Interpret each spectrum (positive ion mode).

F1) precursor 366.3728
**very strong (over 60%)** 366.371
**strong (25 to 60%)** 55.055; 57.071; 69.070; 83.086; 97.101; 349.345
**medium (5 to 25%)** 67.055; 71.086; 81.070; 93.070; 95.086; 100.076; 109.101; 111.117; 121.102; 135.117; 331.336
Level 3: related to FA 22:1 amide, with +C2H4 (+28.0313 Da). Formula C24H47NO, [M+H]+. Reads as C2H4 more (chain two carbons longer, or two methyls). It comes off at 9.7 min.
Assigned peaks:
  55.055: C4H7+
  57.071: C4H9+
  67.055: C5H7+
  69.070: C5H9+
  71.086: C5H11+
  81.070: C6H9+
  83.086: C6H11+
  93.070: C7H9+
  95.086: C7H11+
  97.101: C7H13+
  100.076: C5H10NO+
  109.101: C8H13+
  111.117: C8H15+
  121.102: C9H13+
  135.117: C10H15+
  331.336: C24H43+ (H2O + NH3 lost)
  366.371: C24H48NO+ precursor

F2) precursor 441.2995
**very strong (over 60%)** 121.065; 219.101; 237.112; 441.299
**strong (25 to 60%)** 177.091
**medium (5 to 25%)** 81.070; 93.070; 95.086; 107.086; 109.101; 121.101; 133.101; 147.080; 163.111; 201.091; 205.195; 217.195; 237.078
Best ion formula, uncertain: C28H41O4+. Estimated probability 0.70. It comes off at 9.9 min.
Assigned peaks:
  81.070: C6H9+
  93.070: C7H9+
  95.086: C7H11+
  107.086: C8H11+
  109.101: C8H13+
  121.065: C8H9O+
  121.101: C9H13+
  133.101: C10H13+
  147.080: C10H11O+
  163.111: C11H15O+
  177.091: C11H13O2+
  201.091: C13H13O2+
  205.195: C15H25+
  217.195: C16H25+
  219.101: C13H15O3+
  237.112: C13H17O4+
  441.299: C28H41O4+ precursor

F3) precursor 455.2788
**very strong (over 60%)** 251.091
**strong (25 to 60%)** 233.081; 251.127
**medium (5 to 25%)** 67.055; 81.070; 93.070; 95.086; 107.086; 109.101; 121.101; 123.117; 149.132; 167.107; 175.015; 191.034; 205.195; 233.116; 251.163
Ion formula C28H39O5+; adduct and structure open. Estimated probability 0.95. It comes off at 9.5 min.
Assigned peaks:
  67.055: C5H7+
  81.070: C6H9+
  93.070: C7H9+
  95.086: C7H11+
  107.086: C8H11+
  109.101: C8H13+
  121.101: C9H13+
  123.117: C9H15+
  149.132: C11H17+
  167.107: C10H15O2+
  191.034: C10H7O4+
  205.195: C15H25+
  233.081: C13H13O4+
  251.091: C13H15O5+
  251.127: C14H19O4+
  251.163: C15H23O3+

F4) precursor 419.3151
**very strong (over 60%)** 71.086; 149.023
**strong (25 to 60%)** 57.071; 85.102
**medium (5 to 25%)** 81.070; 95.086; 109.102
C26H42O4, seen as [M+H]+. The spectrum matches Diisononyl phthalate, O=C(OCCCCCCC(C)C)c1ccccc1C(=O)OCCCCCCC(C)C (MSI level 2). The spectrum does not separate it from Maxacalcitol (C=C1C(=CC=C2CCCC3(C)C2CCC3C(C)OCCC(C)(C)O)CC(O)CC1O). It comes off at 9.4 min.
Assigned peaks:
  57.071: C4H9+
  71.086: C5H11+
  85.102: C6H13+
  149.023: C8H5O3+

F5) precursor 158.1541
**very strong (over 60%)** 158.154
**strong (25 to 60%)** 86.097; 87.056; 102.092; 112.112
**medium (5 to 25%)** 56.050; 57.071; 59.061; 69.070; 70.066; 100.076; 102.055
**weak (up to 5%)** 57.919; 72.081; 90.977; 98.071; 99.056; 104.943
C9H20NO+; most likely C9H19NO as [M+H]+. No structure assigned. Estimated probability 0.91. It comes off at 9.6 min.
Assigned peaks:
  56.050: C3H6N+ (C6H14O lost)
  57.071: C4H9+ (C5H11NO lost)
  69.070: C5H9+ (C4H11NO lost)
  70.066: C4H8N+ (C5H12O lost)
  72.081: C4H10N+ (C5H10O lost)
  86.097: C5H12N+ (C4H8O lost)
  100.076: C5H10NO+ (C4H10 lost)
  102.092: C5H12NO+ (C4H8 lost)
  112.112: C7H14N+ (C2H6O lost)
  158.154: C9H20NO+ precursor

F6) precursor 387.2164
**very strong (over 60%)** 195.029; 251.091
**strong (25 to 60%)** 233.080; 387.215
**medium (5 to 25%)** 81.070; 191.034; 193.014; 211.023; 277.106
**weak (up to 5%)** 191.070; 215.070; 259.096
C23H31O5+; most likely C23H30O5 as [M+H]+. No structure assigned. Estimated probability 0.98. It comes off at 9.3 min.
Structure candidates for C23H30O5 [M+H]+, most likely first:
  CC(C)CC(=O)c1c(O)c(C=O)c(O)c2c1OC1(C)C(C2)CC2(C(C)C)CC21 (0.06)
  euglobal IIC, CC(C)CC(=O)c1c(O)c(C=O)c2c(c1O)CC1CC(C(C)C)C=CC1(C)O2 (0.05)
  euglobal T1, CC(C)CC(=O)c1c(O)c(C=O)c(O)c2c1OC1(C)C=CC(C(C)C)CC1C2 (0.04)
  Euglobal Ib, CC(C)CC1CC2(CCC3(C(C)C)CC23)Oc2c(C=O)c(O)c(C=O)c(O)c21 (0.04)
  Euglobal G3, CC(C)CC(=O)c1c(O)c(C=O)c2c(c1O)CCC1(CCC3CC1C3(C)C)O2 (0.03)
  none of these (0.78)
Assigned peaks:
  81.070: C6H9+
  191.034: C10H7O4+ (C13H24O lost)
  191.070: C11H11O3+ (C12H20O2 lost)
  193.014: C9H5O5+ (C14H26 lost)
  195.029: C9H7O5+ (C14H24 lost)
  233.080: C13H13O4+ (C10H18O lost)
  251.091: C13H15O5+ (C10H16 lost)
  387.215: C23H31O5+ precursor

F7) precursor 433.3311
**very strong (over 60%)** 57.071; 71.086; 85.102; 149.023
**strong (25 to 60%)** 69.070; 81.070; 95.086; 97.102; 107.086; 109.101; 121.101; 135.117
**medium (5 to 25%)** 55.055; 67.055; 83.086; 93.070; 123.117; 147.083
Ion formula C27H45O4+; adduct and structure open. Estimated probability 0.96. It comes off at 9.7 min.
Assigned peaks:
  55.055: C4H7+
  57.071: C4H9+
  67.055: C5H7+
  69.070: C5H9+
  71.086: C5H11+
  81.070: C6H9+
  83.086: C6H11+
  85.102: C6H13+
  93.070: C7H9+
  95.086: C7H11+
  97.102: C7H13+
  107.086: C8H11+
  109.101: C8H13+
  121.101: C9H13+
  123.117: C9H15+
  135.117: C10H15+
  149.023: C8H5O3+

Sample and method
Instrument: Q Exactive Plus
Preparation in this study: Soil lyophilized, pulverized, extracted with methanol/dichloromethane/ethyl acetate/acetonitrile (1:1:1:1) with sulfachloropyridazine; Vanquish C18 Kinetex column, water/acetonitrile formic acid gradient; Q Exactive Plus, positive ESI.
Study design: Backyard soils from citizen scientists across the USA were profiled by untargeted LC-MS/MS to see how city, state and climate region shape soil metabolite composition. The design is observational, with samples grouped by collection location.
Run details: material: backyard soil; state: CA; setting: city: Ladera Ranch; extract: methanol/dichloromethane/ethyl acetate/acetonitrile 1:1:1:1; method: C18 reverse phase, positive mode, Q Exactive Plus
Dataset: Universtiy of Oklahoma USA soils 2019
MassIVE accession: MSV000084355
